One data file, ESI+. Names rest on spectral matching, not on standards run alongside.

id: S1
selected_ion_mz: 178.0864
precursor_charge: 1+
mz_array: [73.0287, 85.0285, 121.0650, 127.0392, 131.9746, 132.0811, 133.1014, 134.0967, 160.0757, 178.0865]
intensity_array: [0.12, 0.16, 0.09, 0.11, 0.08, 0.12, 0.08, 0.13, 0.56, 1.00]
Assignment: Tentative composition C10H12NO2+. Confidence 0.81. Retention time: 114 s.

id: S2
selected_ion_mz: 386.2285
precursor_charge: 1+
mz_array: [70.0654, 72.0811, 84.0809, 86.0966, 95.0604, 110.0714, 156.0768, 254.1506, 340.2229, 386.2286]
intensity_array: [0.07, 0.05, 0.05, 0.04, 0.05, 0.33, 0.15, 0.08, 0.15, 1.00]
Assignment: Fragment formulas: 340.2229 C17H30N3O4+, 254.1506 C12H20N3O3+, 156.0768 C6H10N3O2+, 110.0714 C5H8N3+. Tentative composition C18H32N3O6+. Confidence 0.89. Retention time: 117 s.

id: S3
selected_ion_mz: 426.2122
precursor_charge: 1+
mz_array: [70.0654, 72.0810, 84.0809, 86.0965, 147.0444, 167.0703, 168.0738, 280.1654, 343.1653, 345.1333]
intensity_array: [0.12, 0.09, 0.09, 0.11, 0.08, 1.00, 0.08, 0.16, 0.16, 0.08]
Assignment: Fragment formulas: 345.1333 C19H21O6+, 167.0703 C9H11O3+, 147.0444 C9H7O2+. Likely formula C21H28O8 ([M+NH4]+, ion C21H32NO8+). Confidence 0.94. Retention time: 117 s.

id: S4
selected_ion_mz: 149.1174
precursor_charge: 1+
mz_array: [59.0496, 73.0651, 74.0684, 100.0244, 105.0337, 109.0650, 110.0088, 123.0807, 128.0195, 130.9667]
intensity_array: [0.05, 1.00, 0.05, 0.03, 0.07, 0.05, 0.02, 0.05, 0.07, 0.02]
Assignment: Likely formula C7H16O3 ([M+H]+, ion C7H17O3+). Confidence 0.97. Retention time: 115 s.

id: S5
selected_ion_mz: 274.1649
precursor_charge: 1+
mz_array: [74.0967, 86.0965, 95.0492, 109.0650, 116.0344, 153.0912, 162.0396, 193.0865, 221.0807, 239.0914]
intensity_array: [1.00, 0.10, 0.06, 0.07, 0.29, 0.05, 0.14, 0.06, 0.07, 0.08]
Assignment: Fragment formulas: 162.0396 C5H8NO5+, 116.0344 C4H6NO3+, 74.0967 C4H12N+. Composition C13H24NO5+; not identified further. Confidence 0.94. Retention time: 110 s.

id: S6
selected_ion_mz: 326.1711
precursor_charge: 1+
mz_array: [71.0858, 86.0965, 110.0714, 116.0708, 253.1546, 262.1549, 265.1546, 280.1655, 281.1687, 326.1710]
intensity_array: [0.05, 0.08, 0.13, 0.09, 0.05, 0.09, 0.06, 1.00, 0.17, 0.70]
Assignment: Fragments: 280.1655 C14H22N3O3+, 262.1549 C14H20N3O2+, 116.0708 C5H10NO2+, 110.0714 C5H8N3+. Likely formula C15H23N3O5 ([M+H]+, ion C15H24N3O5+). Class: Carboxylic acids and derivatives. Confidence 0.80. Retention time: 121 s.
Candidates for C15H23N3O5 [M+H]+, with the chance of each: 20% O=C(O)CCCCCCCC(=O)NC(Cc1cnc[nH]1)C(=O)O (in silico); 80% other

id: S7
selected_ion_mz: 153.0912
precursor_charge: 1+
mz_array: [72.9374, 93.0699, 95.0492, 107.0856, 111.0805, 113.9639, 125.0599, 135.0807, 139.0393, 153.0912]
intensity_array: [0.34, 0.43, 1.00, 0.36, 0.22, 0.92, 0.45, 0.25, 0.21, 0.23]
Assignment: Composition C9H13O2+; not identified further. Confidence 1.00. Retention time: 122 s.

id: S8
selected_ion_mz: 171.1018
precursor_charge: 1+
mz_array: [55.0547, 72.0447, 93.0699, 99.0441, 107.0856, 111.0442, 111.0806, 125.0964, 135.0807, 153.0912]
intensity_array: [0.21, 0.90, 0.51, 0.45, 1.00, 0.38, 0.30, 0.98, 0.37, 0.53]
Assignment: Peaks explained: 125.0964 C8H13O+, 107.0856 C8H11+. Composition C9H15O3+; not identified further. Confidence 1.00. Retention time: 123 s.

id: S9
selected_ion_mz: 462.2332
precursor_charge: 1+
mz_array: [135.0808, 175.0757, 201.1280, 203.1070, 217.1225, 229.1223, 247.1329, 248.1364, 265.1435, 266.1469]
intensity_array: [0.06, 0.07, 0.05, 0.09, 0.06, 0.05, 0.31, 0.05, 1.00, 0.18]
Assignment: Likely formula C21H32O10 ([M+NH4]+, ion C21H36NO10+). Class: Prenol lipids. Confidence 0.99. Retention time: 111 s.
Candidates for C21H32O10 [M+NH4]+, with the chance of each: 28% dihydrophaseic acid 4-O-glucoside, CC(C=CC1(O)C2(C)COC1(C)CC(OC1OC(CO)C(O)C(O)C1O)C2)=CC(=O)O; 5% CC1C2(OC3OC(CO)C(O)C(O)C3O)CC34CC(=O)OC3(CC(O)C4C)C1(C)CO2; 67% other

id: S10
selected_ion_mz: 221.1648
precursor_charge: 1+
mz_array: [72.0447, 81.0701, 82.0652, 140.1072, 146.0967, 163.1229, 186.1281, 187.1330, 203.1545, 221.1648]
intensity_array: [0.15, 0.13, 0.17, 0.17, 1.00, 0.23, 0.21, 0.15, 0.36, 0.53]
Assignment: Likely formula C13H20N2O ([M+H]+, ion C13H21N2O+). Confidence 0.82. Retention time: 119 s.

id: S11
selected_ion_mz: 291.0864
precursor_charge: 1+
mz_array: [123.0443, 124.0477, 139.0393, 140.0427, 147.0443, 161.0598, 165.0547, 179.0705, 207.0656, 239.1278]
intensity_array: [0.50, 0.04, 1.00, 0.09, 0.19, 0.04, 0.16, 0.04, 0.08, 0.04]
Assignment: [M+H]+ of epicatechin (C15H14O6); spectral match. c12cc(O)cc(O)c1CC(O)C(c1ccc(O)c(O)c1)O2 Alternative with the same formula: 3`,4,4`,5,7-Pentahydroxyflavan (Oc1cc(O)c2c(c1)OC(c1ccc(O)c(O)c1)CC2O). Belongs to Phenylpropanoids and polyketides / Flavonoids. Retention time: 125 s.

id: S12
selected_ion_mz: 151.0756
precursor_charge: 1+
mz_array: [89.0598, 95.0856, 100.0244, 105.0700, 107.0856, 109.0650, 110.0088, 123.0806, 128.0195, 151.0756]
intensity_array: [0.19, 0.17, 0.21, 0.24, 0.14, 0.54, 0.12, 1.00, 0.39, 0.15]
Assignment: Composition C9H11O2+; not identified further. Confidence 0.96. Retention time: 112 s.

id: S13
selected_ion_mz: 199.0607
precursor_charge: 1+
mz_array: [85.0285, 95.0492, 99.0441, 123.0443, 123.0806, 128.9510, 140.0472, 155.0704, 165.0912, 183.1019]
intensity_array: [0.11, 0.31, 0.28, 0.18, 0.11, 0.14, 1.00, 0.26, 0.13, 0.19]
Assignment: Likely formula C9H10O5 ([M+H]+, ion C9H11O5+). Confidence 0.99. Retention time: 114 s.
Candidates for C9H10O5 [M+H]+, with the chance of each: 9% Syringic acid, COc1cc(C(=O)O)cc(OC)c1O; 6% 3-Hydroxy-4,5-dimethoxybenzoic acid, COc1cc(C(=O)O)cc(O)c1OC; 85% other

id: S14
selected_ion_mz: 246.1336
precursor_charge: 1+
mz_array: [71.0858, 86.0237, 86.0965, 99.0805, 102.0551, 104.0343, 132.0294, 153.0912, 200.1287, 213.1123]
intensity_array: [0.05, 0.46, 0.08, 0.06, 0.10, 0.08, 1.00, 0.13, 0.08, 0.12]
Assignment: Likely formula C11H19NO5 ([M+H]+, ion C11H20NO5+). Confidence 0.96. Retention time: 118 s.
Candidates for C11H19NO5 [M+H]+, with the chance of each: 21% CCCCCC(=O)CC(NCC(=O)O)C(=O)O (in silico); 79% other

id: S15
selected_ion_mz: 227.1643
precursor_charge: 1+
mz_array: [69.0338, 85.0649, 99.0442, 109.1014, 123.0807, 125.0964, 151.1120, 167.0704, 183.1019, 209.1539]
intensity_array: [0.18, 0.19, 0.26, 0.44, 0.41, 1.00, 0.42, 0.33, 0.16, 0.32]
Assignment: Peaks explained: 209.1539 C13H21O2+, 151.1120 C10H15O+, 125.0964 C8H13O+, 123.0807 C8H11O+, 109.1014 C8H13+, 99.0442 C5H7O2+. Composition C13H23O3+; not identified further. Confidence 1.00. Retention time: 111 s.

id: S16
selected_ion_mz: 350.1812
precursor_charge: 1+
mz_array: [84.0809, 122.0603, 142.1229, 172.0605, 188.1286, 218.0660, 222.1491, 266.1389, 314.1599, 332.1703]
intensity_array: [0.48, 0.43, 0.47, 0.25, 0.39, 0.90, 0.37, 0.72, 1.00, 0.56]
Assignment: Assigned ions: 332.1703 C15H26NO7+, 314.1599 C15H24NO6+, 266.1389 C14H20NO4+, 218.0660 C8H12NO6+. Likely formula C15H27NO8 ([M+H]+, ion C15H28NO8+). Confidence 0.99. Retention time: 112 s.

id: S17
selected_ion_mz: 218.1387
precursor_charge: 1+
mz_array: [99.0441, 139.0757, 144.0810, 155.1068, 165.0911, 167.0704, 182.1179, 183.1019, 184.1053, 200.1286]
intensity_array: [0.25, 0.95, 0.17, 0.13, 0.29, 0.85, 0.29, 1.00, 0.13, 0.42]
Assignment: Composition C10H20NO4+; not identified further. Confidence 1.00. Retention time: 121 s.

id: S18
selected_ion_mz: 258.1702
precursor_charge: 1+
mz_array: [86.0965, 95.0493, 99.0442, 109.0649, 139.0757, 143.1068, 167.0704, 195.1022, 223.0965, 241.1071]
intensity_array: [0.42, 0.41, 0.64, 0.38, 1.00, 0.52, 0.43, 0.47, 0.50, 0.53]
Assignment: Composition C13H24NO4+; not identified further. Confidence 0.98. Retention time: 118 s.

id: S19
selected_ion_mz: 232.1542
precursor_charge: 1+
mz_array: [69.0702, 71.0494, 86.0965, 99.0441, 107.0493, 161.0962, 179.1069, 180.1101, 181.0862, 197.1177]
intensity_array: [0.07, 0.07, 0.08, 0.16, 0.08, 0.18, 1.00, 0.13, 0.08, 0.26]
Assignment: Likely formula C11H18O4 ([M+NH4]+, ion C11H22NO4+). Confidence 0.95. Retention time: 108 s.

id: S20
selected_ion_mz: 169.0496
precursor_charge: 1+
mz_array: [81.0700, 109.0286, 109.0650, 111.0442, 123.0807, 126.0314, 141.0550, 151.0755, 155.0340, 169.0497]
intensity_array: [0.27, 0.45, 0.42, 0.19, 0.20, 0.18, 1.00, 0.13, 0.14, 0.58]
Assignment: Main product ions: 155.0340 C7H7O4+, 141.0550 C7H9O3+, 111.0442 C6H7O2+, 109.0286 C6H5O2+, 81.0700 C6H9+. Likely formula C8H8O4 ([M+H]+, ion C8H9O4+). Confidence 0.96. Retention time: 120 s.
Candidates for C8H8O4 [M+H]+, with the chance of each: 18% 2,6-Dimethoxyquinone, COC1=CC(=O)C=C(OC)C1=O; 14% 2,5-Dimethoxy-1,4-benzoquinone, COC1=CC(=O)C(OC)=CC1=O; 5% 4,5-dimethoxycyclohexa-3,5-diene-1,2-dione, COC1=CC(=O)C(=O)C=C1OC; 4% 3,5-dimethoxycyclohexa-3,5-diene-1,2-dione, COC1=CC(=O)C(=O)C(OC)=C1; 59% other

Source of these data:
Source: Homo sapiens
Mass spectrometer: Q Exactive
Study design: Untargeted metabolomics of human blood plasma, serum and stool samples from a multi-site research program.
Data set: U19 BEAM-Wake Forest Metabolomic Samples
